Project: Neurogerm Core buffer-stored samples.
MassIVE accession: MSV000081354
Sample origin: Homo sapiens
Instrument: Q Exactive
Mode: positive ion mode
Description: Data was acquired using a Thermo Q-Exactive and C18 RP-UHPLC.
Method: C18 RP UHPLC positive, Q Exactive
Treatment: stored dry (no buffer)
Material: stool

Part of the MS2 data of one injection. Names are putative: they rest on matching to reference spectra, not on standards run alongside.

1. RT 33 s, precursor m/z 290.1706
strong (>30%): 86.0965 [C5H12N+] 173.1285 [C8H17N2O2+]
medium (5-30%): 60.0448 [C2H6NO+] 70.0654 [C4H8N+] 84.0808 [C5H10N+] 87.0553 [C3H7N2O+] 130.0412 [C9H6O+•] 143.1179 [C7H15N2O+] 174.1321 201.1233 [C9H17N2O3+] 226.0713
weak (<5%): 72.0810 74.0604 116.0705 [C5H10NO2+] 120.0657 [C4H10NO3+] 128.0708 128.1069 [C7H14NO+] 130.0867 136.0615 171.1125 [C8H15N2O2+] 180.0656 203.1389 272.1605
Assignment: Ion C12H24N3O5+, likely [M+H]+ of C12H23N3O5; structure open. Class: Carboxylic acids and derivatives. (p = 0.96).
Candidates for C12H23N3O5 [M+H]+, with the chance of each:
- Leu-Ser-Ala, CC(C)CC(N)C(=O)NC(CO)C(=O)NC(C)C(=O)O, p=8%
- Ser-Leu-Ala, CC(C)CC(NC(=O)C(N)CO)C(=O)NC(C)C(=O)O, p=7%
- Gly-Leu-Thr, CC(C)CC(NC(=O)CN)C(=O)NC(C(=O)O)C(C)O, p=6%
- none of these, p=79%

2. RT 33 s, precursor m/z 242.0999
strong (>30%): 86.0965 [C5H12N+] 197.1284 242.0984 [precursor]
medium (5-30%): 70.0654 [C4H8N+] 83.0605 84.0446 [C4H6NO+] 84.0809 [C5H10N+] 100.1118 [C6H14N+] 110.0717 111.0441 [C6H7O2+] 112.0369 [C3H7NNaO2+] 127.0501 129.0656 129.1022 132.1019 [C6H14NO2+] 153.0526 [C6H10NaO3+] 164.0822 196.1438 210.0873 224.0902 [C9H15NNaO4+]
weak (<5%): 69.0702 [C5H9+] 72.0811 [C4H10N+] 108.0443 [C6H6NO+] 123.0442 [C7H7O2+] 130.0855 [C6H12NO2+] 150.1023 167.0337 214.1187
Assignment: Ion C9H17NNaO5+, likely [M+Na]+ of C9H17NO5; structure open. (p = 0.91).
Candidates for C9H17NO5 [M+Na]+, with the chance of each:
- pantothenic acid, CC(C)(CO)C(O)C(=O)NCCC(=O)O, p=17%
- none of these, p=83%

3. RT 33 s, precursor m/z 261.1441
strong (>30%): 84.0445 [C4H6NO+] 86.0965 [C5H12N+] 132.1019 [C6H14NO2+] 197.1284 [C10H17N2O2+] 243.1333 [C11H19N2O4+]
medium (5-30%): 83.0605 [C4H7N2+] 102.0549 [C4H8NO2+] 129.0658 [C5H9N2O2+] 143.1179 [C7H15N2O+] 198.1318 225.1234 [C11H17N2O3+] 242.1498
weak (<5%): 69.0702 72.0811 84.0808 [C5H10N+] 87.0997 144.1215 169.1337 171.1128 196.1445 244.1366
Assignment: Ion C11H21N2O5+, likely [M+H]+ of C11H20N2O5; structure open. (p = 0.98).
Candidates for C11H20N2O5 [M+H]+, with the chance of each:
- glutamylisoleucine, CCC(C)C(NC(=O)C(N)CCC(=O)O)C(=O)O, p=43%
- Glu-Leu, CC(C)CC(NC(=O)C(N)CCC(=O)O)C(=O)O, p=3%
- gamma-Glu-Ile, CCC(C)C(NC(=O)CCC(N)C(=O)O)C(=O)O, p=3%
- none of these, p=51%

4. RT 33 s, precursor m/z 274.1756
strong (>30%): 86.0965 [C5H12N+] 157.1337 [C8H17N2O+]
medium (5-30%): 84.0809 [C5H10N+] 130.0863 [C6H12NO2+] 185.1285 [C9H17N2O2+] 203.1389 [C9H19N2O3+]
weak (<5%): 70.0654 [C4H8N+] 72.0811 [C4H10N+] 84.0444 87.0997 90.0549 116.0704 128.0708 129.1024 154.0982 158.1374 171.0769
Assignment: Ion C12H24N3O4+, likely [M+H]+ of C12H23N3O4; structure open. (p = 0.98).
Candidates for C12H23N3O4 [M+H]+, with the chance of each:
- Ile-Ala-Ala, CCC(C)C(N)C(=O)NC(C)C(=O)NC(C)C(=O)O, p=15%
- Leu-Ala-Ala, CC(C)CC(N)C(=O)NC(C)C(=O)NC(C)C(=O)O, p=11%
- none of these, p=74%

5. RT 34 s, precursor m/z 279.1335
strong (>30%): 116.0706 [C5H10NO2+ (*N1CCCC1C(=O)O)] 136.0758 [C8H10NO+ tyrosine immonium]
medium (5-30%): 70.0654 [C4H8N+ pyrrolinium (proline/pyrrolidine immonium)] 119.0492 [C8H7O+] 279.1338 [precursor]
weak (<5%): 81.0336 84.0808 [C5H10N+] 86.0965 [C5H12N+] 91.0542 [C7H7+ benzyl/tropylium] 114.0550 [C5H8NO2+ (*N1CCCC1C(=O)O)] 117.0742 137.0792 147.0441 [C9H7O2+] 149.0233 [C8H5O3+] 215.1389 262.1075 [C14H16NO4+]
Assignment: Neutral formula C14H18N2O4 ([M+H]+); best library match tyrosyl-proline, SMILES NC(Cc1ccc(O)cc1)C(=O)N1CCCC1C(=O)O. No standard was run, so an isomer is possible.

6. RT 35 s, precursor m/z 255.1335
strong (>30%): 84.0809 [C5H10N+] 130.0863 [C6H12NO2+] 191.1179 [C11H15N2O+] 227.1392 [C11H19N2O3+] 255.1337 [precursor]
medium (5-30%): 70.0654 [C4H8N+] 86.0965 [C5H12N+] 98.0600 [C5H8NO+] 127.0391 [C6H7O3+] 148.1121 [C10H14N+] 164.1071 [C10H14NO+] 182.1175 [C10H16NO2+] 209.1285 [C11H17N2O2+] 228.1429 237.1233 [C12H17N2O3+] 237.1595
weak (<5%): 72.0811 82.0652 85.0842 108.0443 120.0808 126.0550 128.0704 130.0499 181.1337 192.1048 192.1185 219.1127
Assignment: Ion formula C12H19N2O4+; adduct and structure open. Class: Carboxylic acids and derivatives. (p = 0.96)

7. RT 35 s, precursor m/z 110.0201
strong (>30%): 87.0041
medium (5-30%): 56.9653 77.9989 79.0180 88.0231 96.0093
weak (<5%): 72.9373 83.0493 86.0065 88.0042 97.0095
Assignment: No confident match or formula.

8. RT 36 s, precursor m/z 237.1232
strong (>30%): 72.0811 [C4H10N+] 120.0808 [C8H10N+] 192.0654 [C10H10NO3+] 220.1334
medium (5-30%): 84.0809 [C5H10N+] 86.0965 [C5H12N+] 107.0491 [C7H7O+] 148.1121 [C10H14N+] 149.0597 [C9H9O2+] 164.0706 [C9H10NO2+] 192.1019 [C11H14NO2+] 237.1239 [precursor]
weak (<5%): 70.0654 108.0444 121.0841 123.0553 [C6H7N2O+] 129.1020 130.0861 132.0809 146.0597 162.0664 174.0551 175.1224 177.0543 178.0866 190.0618 220.0975 221.1371
Assignment: Ion C12H17N2O3+, likely [M+H]+ of C12H16N2O3; structure open. (p = 0.93)

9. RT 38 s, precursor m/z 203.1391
strong (>30%): 84.0809 [C5H10N+] 86.0965 [C5H12N+] 132.1019 [C6H14NO2+]
medium (5-30%): 102.0913 [C5H12NO+] 120.0808 [C8H10N+] 130.0865 [C6H12NO2+] 157.1335 [C8H17N2O+] 158.1177 [C8H16NO2+] 168.1382 185.1640
weak (<5%): 69.0702 70.0655 [C4H8N+] 72.0811 83.0491 85.0650 [C5H9O+] 114.0915 129.1387 134.0601 139.0753 139.9824 148.0971 156.1384 158.0808 186.1121 203.1401 [precursor]
Assignment: Ion C9H19N2O3+, likely [M+H]+ of C9H18N2O3; structure open. (p = 0.94).
Candidates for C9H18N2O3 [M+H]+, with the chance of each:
- Ala-Ile, CCC(C)C(NC(=O)C(C)N)C(=O)O, p=13%
- Ala-Leu, CC(C)CC(NC(=O)C(C)N)C(=O)O, p=4%
- none of these, p=83%

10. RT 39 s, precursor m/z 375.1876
strong (>30%): 70.0655 [C4H8N+] 84.0446 [C4H6NO+] 84.0808 [C5H10N+] 86.0965 [C5H12N+] 87.0553 [C3H7N2O+] 102.0550 [C4H8NO2+] 165.0547 [C9H9O3+] 187.1443 [C9H19N2O2+] 216.0984 [C8H14N3O4+] 226.0825 [C9H12N3O4+] 244.0922 [C9H14N3O5+]
medium (5-30%): 72.0811 [C4H10N+] 88.0394 [C3H6NO2+] 101.0710 [C4H9N2O+] 116.0707 [C5H10NO2+] 123.0438 [C7H7O2+] 128.0706 [C6H10NO2+] 129.0657 [C5H9N2O2+] 129.1022 [C6H13N2O+] 132.1019 [C6H14NO2+] 133.0609 [C4H9N2O3+] 161.0922 [C6H13N2O3+] 181.0607 [C8H9N2O3+] 199.0712 [C8H11N2O4+] 201.1235 [C9H17N2O3+] 215.1393 [C10H19N2O3+] 294.1427 341.1348
Assignment: Ion C15H27N4O7+, likely [M+H]+ of C15H26N4O7; structure open. (p = 0.96)

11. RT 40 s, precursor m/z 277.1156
strong (>30%): 232.0945 [C11H15NNaO3+] 277.1160 [precursor]
medium (5-30%): 60.0448 [C2H6NO+] 70.0654 [C4H8N+] 81.0336 [C5H5O+] 84.0808 [C5H10N+] 86.0965 [C5H12N+] 132.1020 [C6H14NO2+] 185.1067 [C12H13N2+] 231.1129 259.1047 [C12H16N2NaO3+]
weak (<5%): 72.0810 [C4H10N+] 80.0495 [C5H6N+] 84.0444 [C4H6NO+] 114.0546 [C5H8NO2+] 116.0704 [C5H10NO2+] 117.0658 [C4H9N2O2+] 118.0495 [C4H8NO3+] 120.0806 [C8H10N+] 121.0645 [C8H9O+] 145.0605 [C5H9N2O3+] 148.1117 [C10H14N+] 157.0609 [C6H9N2O3+] 168.0800 182.0933 [C11H13NNa+] 189.1230 [C8H17N2O3+] 216.1001 [C11H15NNaO2+] 233.0976
Assignment: Ion formula C12H18N2NaO4+; adduct and structure open. This ion alone may not settle the call. (p = 0.91)

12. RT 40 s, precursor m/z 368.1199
strong (>30%): 252.0726 [C9H10N5O4+]
medium (5-30%): 84.0810 [C5H10N+] 110.0713 [C5H8N3+] 117.0545 [C5H9O3+] 136.0618 [C5H6N5+] 162.0776 [C7H8N5+] 188.0568 [C8H6N5O+] 192.0516 [C7H6N5O2+] 206.0670 [C8H8N5O2+] 209.1401 234.0622 [C9H8N5O3+] 253.0749
weak (<5%): 70.0654 72.0810 86.0966 99.0440 203.0218 207.1129 221.0336 237.1351 251.1502 368.1183 [precursor]
Assignment: Ion C14H18N5O7+, likely [M+H]+ of C14H17N5O7; structure open. (p = 0.98).
Candidates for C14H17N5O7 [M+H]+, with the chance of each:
- O=C(O)CC(Nc1ncnc2c1ncn2C1CC(O)C(CO)O1)C(=O)O (in silico), p=21%
- none of these, p=79%

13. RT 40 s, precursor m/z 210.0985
strong (>30%): 59.0503 140.0454 [C5H6N3O2+] 152.0567 [C5H6N5O+] 164.0567 [C6H6N5O+] 180.0879 [C7H10N5O+] 210.0975 [precursor]
medium (5-30%): 84.0809 [C5H10N+] 148.1121 163.0586 163.0865 193.1079
weak (<5%): 72.0818 86.0964 89.1073 95.0497 122.0348 122.0712 128.0703 140.0813 153.0405 162.0546 165.0601 165.0771 181.0892 192.0650 192.1012 193.0947
Assignment: Ion C8H12N5O2+, likely [M+H]+ of C8H11N5O2; structure open. (p = 0.93).
Candidates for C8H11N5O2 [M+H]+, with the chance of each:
- 2-(ethoxymethylamino)-1,7-dihydropurin-6-one, CCOCNc1nc2nc[nH]c2c(=O)[nH]1, p=15%
- CCOCn1cnc2nc(N)[nH]c(=O)c21 (in silico), p=7%
- none of these, p=78%

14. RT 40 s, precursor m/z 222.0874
strong (>30%): 134.0601 [C8H8NO+] 222.0878 [precursor]
medium (5-30%): 176.1069 204.0760 [C10H10N3O2+] 204.0895
weak (<5%): 58.0656 84.0809 119.0494 135.0637 163.0391 178.1230 205.0736
Assignment: Ion formula probably C10H12N3O3+. (p = 0.64)

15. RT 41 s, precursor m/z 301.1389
strong (>30%): 86.0965 [C5H12N+] 211.1079 [C10H15N2O3+] 269.1131 [C12H17N2O5+] 283.1285 [C13H19N2O5+]
medium (5-30%): 56.0501 [C3H6N+] 70.0655 [C4H8N+] 72.0811 [C4H10N+] 82.0653 [C5H8N+] 84.0446 [C4H6NO+] 84.0809 [C5H10N+] 86.0601 [C4H8NO+] 102.0913 [C5H12NO+] 116.0707 [C5H10NO2+] 123.1171 [C9H15+] 129.1021 [C6H13N2O+] 132.0655 [C5H10NO3+] 140.0708 [C7H10NO2+] 142.0863 [C7H12NO2+] 143.1178 [C7H15N2O+] 154.0867 [C8H12NO2+] 183.1130 [C9H15N2O2+] 185.1650 [C10H21N2O+] 197.0922 [C9H13N2O3+] 213.1596 [C11H21N2O2+] 223.1076 [C11H15N2O3+] 227.1027 [C10H15N2O4+] 284.1313
weak (<5%): 212.1108
Assignment: Ion C13H21N2O6+, likely [M+H]+ of C13H20N2O6; structure open. (p = 0.79)

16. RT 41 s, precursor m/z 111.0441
strong (>30%): 55.0547 [C4H7+] 79.0180 [C5H3O+] 83.0493 [C5H7O+] 87.0041
medium (5-30%): 55.0184 [C3H3O+] 56.9653 88.0042 88.0232 95.0604 96.0093 97.0095 111.0441 [precursor]
weak (<5%): 56.0500 56.0581 65.0389 67.0545 69.0338 70.0128 77.9989 84.0524 92.0369
Assignment: Ion formula C6H7O2+; adduct and structure open. (p = 0.98).
Candidates, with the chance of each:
- 4-hydroxy-3-methoxycyclopent-2-en-1-one, COC1=CC(=O)CC1O as [M+H-H2O]+, p=20%
- Hydroquinone, Oc1ccc(O)cc1 as [M+H]+, p=7%
- none of these, p=73%

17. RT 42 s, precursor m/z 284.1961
strong (>30%): 124.0869 [C6H10N3+] 125.0710 [C6H9N2O+] 142.0975 [C6H12N3O+] 248.1758 [C14H22N3O+] 249.0869 266.1859 [C14H24N3O2+] 284.1966 [precursor]
medium (5-30%): 70.0655 [C4H8N+] 72.0809 [C4H10N+] 81.0448 [C4H5N2+] 84.0809 [C5H10N+] 86.0966 [C5H12N+] 95.0603 [C5H7N2+] 107.0603 [C6H7N2+] 156.0770 [C6H10N3O2+] 203.0818 221.0917 252.1450 261.9967 267.0979 267.1902
weak (<5%): 110.0712 [C5H8N3+] 130.0864 134.0961 140.0705 [C7H10NO2+] 222.0754 238.1201 241.1180
Assignment: Ion C14H26N3O3+, likely [M+H]+ of C14H25N3O3; structure open. (p = 0.87).
Candidates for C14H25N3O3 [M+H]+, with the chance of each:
- CCCCCC(O)CC(=O)NC(CO)Cc1cnc[nH]1 (in silico), p=6%
- O=C(CCCCCCCO)NC(CO)Cc1cnc[nH]1 (in silico), p=3%
- CCC(O)CCCCC(=O)NC(CO)Cc1cnc[nH]1 (in silico), p=3%
- none of these, p=88%

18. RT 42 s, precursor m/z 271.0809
strong (>30%): 151.0391 [C8H7O3+] 153.0545 [C8H9O3+] 165.0546 [C9H9O3+] 179.0702 [C10H11O3+] 183.0652 [C9H11O4+] 193.0495 [C10H9O4+] 207.0651 [C11H11O4+] 225.0755 [C11H13O5+] 235.0600 [C12H11O5+] 253.0705 [C12H13O6+]
medium (5-30%): 70.0654 84.0808 90.0550 95.0492 [C6H7O+] 101.0233 [C4H5O3+] 123.0440 [C7H7O2+] 127.0390 [C6H7O3+] 137.0596 [C8H9O2+] 148.1121 164.0569 169.0494 [C8H9O4+] 181.0498 [C9H9O4+] 195.0647 [C10H11O4+] 203.0223 211.0596 [C10H11O5+] 243.0850 [C11H15O6+] 253.1171 271.0844 [precursor]
Assignment: Best formula C12H14O7 as [M+H]+; not identified further.

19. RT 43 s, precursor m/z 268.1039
strong (>30%): 87.0441 [C4H7O2+]
medium (5-30%): 84.0809 [C5H10N+] 122.0712 [C6H8N3+] 140.0454 [C5H6N3O2+] 152.0569 [C5H6N5O+] 164.0568 [C6H6N5O+] 183.0131 194.0672 [C7H8N5O2+] 203.0230 268.1010 [precursor]
weak (<5%): 70.0654 81.0449 86.0965 117.0547 134.0966 136.0760 167.1156 221.0348 250.1077
Assignment: Ion C10H14N5O4+, likely [M+H]+ of C10H13N5O4; structure open. Class: Imidazopyrimidines. (p = 0.94).
Candidates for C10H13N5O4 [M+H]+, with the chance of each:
- 2-[(2-amino-6-oxo-1H-purin-9-yl)methoxy]ethyl acetate, CC(=O)OCCOCn1cnc2c(=O)[nH]c(N)nc21, p=38%
- CC(=O)OCCOCNc1nc2nc[nH]c2c(=O)[nH]1, p=5%
- C=C(CO)OCOCn1cnc2c(=O)[nH]c(N)nc21 (in silico), p=5%
- N-[9-(2-hydroxyethoxymethyl)-6-oxo-5H-purin-2-yl]acetamide, CC(=O)NC1=NC(=O)C2N=CN(COCCO)C2=N1, p=4%
- 2-[(2-amino-6-oxo-1H-purin-7-yl)methoxy]ethyl acetate, CC(=O)OCCOCn1cnc2nc(N)[nH]c(=O)c21, p=3%
- none of these, p=45%

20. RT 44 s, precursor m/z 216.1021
strong (>30%): 121.0648 [C8H9O+] 216.1021 [precursor]
medium (5-30%): 70.0654 [C4H8N+] 72.0810 84.0809 [C5H10N+] 86.0965 96.0444 [C5H6NO+] 129.1023 198.0762
weak (<5%): 69.0702 93.0700 122.0679 142.0502 151.0755 162.1076 170.0812 173.0391 191.0494 198.1126
Assignment: Ion formula C13H14NO2+; adduct and structure open. (p = 1.00)

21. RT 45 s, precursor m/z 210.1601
strong (>30%): 109.0761 [C6H9N2+] 126.1026 [C6H12N3+] 210.1605 [precursor]
medium (5-30%): 59.0496 [C3H7O+] 84.0808 [C5H10N+] 122.0712 [C6H8N3+] 140.0455 164.0569 180.0882 192.1015 192.1497 [C11H18N3+]
weak (<5%): 70.0654 72.0811 [C4H10N+] 86.0965 87.0441 89.1074 110.0794 124.0758 136.0757 137.0600 149.0599 152.0567 163.0868 164.0707 165.0546 193.1091 205.0558
Assignment: Ion C11H20N3O+, likely [M+H]+ of C11H19N3O; structure open. Class: Fatty Acyls. (p = 0.94)

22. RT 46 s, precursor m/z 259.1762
strong (>30%): 158.0926 [C6H12N3O2+] 259.1762 [precursor]
medium (5-30%): 60.0561 70.0654 [C4H8N+] 72.0810 [C4H10N+] 84.0809 86.0965 [C5H12N+] 95.0604 109.0283 112.0870 [C5H10N3+] 115.0865 [C5H11N2O+] 116.0707 [C5H10NO2+] 129.1021 130.0861 132.1019 175.1190 [C6H15N4O2+] 199.1435 [C10H19N2O2+] 200.1279 [C10H18NO3+] 224.0914 242.1502 [C11H20N3O3+]
weak (<5%): 58.0655 84.0444 85.0649 [C5H9O+] 100.0756 102.0913 [C5H12NO+] 129.0660 143.1178 189.1222
Assignment: Level 3: C11H22N4O3 | [M+H]+ | Arg-C5:0 or isomer | CCCCC(=O)NC(CCCNC(=N)N)C(=O)O
